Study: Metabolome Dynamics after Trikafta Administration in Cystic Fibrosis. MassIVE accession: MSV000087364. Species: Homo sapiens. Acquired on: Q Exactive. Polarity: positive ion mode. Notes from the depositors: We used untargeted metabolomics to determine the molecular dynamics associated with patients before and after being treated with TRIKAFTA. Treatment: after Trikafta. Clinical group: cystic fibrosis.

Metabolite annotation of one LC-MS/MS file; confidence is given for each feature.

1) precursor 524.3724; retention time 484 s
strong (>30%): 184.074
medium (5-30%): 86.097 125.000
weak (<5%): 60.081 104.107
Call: Level 3: LPC 18:0 | C26H54NO7P | [M+H]+.
Annotated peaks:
  60.081 C3H10N+
  86.097 C5H12N+
  125.000 C2H6O4P+
  184.074 C5H15NO4P+

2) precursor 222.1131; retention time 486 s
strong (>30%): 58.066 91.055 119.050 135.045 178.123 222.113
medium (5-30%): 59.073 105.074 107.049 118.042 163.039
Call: The ion is C12H16NO3+.
Annotated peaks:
  58.066 C3H8N+
  91.055 C7H7+
  107.049 C7H7O+
  118.042 C8H6O+•
  119.050 C8H7O+
  135.045 C8H7O2+
  163.039 C9H7O3+
  178.123 C11H16NO+
  222.113 C12H16NO3+ (precursor)

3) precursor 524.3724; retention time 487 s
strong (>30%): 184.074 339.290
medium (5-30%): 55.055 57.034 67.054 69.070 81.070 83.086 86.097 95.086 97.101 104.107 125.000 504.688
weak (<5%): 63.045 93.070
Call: Fragments are those of a lysophosphatidylcholine. Mass fits LPC 18:0, C26H54NO7P, as [M+H]+.
Annotated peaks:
  55.055 C4H7+
  57.034 C3H5O+
  63.045 C2H7O2+
  67.054 C5H7+
  69.070 C5H9+
  81.070 C6H9+
  83.086 C6H11+
  86.097 C5H12N+
  93.070 C7H9+
  95.086 C7H11+
  97.101 C7H13+
  104.107 C5H14NO+
  125.000 C2H6O4P+
  184.074 C5H15NO4P+
  339.290 C21H39O3+

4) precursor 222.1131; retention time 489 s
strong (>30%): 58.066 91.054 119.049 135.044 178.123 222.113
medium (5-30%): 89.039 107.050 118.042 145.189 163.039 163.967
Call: The ion is C12H16NO3+.
Annotated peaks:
  58.066 C3H8N+
  89.039 C7H5+
  91.054 C7H7+
  107.050 C7H7O+
  118.042 C8H6O+•
  119.049 C8H7O+
  135.044 C8H7O2+
  163.039 C9H7O3+
  178.123 C11H16NO+
  222.113 C12H16NO3+ (precursor)

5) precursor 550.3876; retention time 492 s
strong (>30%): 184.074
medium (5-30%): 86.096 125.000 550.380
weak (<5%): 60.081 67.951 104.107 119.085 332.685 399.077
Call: [M+H]+ of LPC 20:1, C28H56NO7P (rule-based lipid annotation).
Annotated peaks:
  60.081 C3H10N+
  86.096 C5H12N+
  104.107 C5H14NO+
  119.085 C9H11+
  125.000 C2H6O4P+
  184.074 C5H15NO4P+

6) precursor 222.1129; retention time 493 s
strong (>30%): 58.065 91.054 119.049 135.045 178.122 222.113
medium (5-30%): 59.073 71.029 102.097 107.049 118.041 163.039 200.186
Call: The ion is C12H16NO3+.
Annotated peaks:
  58.065 C3H8N+
  91.054 C7H7+
  107.049 C7H7O+
  118.041 C8H6O+•
  119.049 C8H7O+
  135.045 C8H7O2+
  163.039 C9H7O3+
  178.122 C11H16NO+
  222.113 C12H16NO3+ (precursor)

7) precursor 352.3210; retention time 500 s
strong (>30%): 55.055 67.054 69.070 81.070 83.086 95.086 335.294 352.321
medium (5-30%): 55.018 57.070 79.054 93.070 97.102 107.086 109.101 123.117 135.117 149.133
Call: The ion is C22H42NO2+.
Annotated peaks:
  55.018 C3H3O+
  55.055 C4H7+
  57.070 C4H9+
  67.054 C5H7+
  69.070 C5H9+
  79.054 C6H7+
  81.070 C6H9+
  83.086 C6H11+
  93.070 C7H9+
  95.086 C7H11+
  97.102 C7H13+
  107.086 C8H11+
  109.101 C8H13+
  123.117 C9H15+
  135.117 C10H15+
  149.133 C11H17+
  335.294 C22H39O2+
  352.321 C22H42NO2+ (precursor)

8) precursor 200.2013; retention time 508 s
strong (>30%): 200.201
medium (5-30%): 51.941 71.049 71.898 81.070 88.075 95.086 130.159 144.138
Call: Likely formula C12H25NO ([M+H]+, ion C12H26NO+).
Annotated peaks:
  71.049 C4H7O+
  81.070 C6H9+
  88.075 C4H10NO+
  95.086 C7H11+
  130.159 C8H20N+
  144.138 C8H18NO+
  200.201 C12H26NO+ (precursor)

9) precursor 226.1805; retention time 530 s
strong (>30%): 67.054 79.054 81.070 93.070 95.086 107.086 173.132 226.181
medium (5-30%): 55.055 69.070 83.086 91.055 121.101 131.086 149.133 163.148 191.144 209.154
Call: The ion is C13H24NO2+.
Annotated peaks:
  55.055 C4H7+
  67.054 C5H7+
  69.070 C5H9+
  79.054 C6H7+
  81.070 C6H9+
  83.086 C6H11+
  91.055 C7H7+
  93.070 C7H9+
  95.086 C7H11+
  107.086 C8H11+
  121.101 C9H13+
  131.086 C10H11+
  149.133 C11H17+
  163.148 C12H19+
  173.132 C13H17+
  191.144 C13H19O+
  209.154 C13H21O2+
  226.181 C13H24NO2+ (precursor)

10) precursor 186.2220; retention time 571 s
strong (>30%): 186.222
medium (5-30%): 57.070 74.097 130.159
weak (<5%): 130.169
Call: The ion is C12H28N+. Class: Organonitrogen compounds.
Annotated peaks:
  57.070 C4H9+
  74.097 C4H12N+
  130.159 C8H20N+
  186.222 C12H28N+ (precursor)
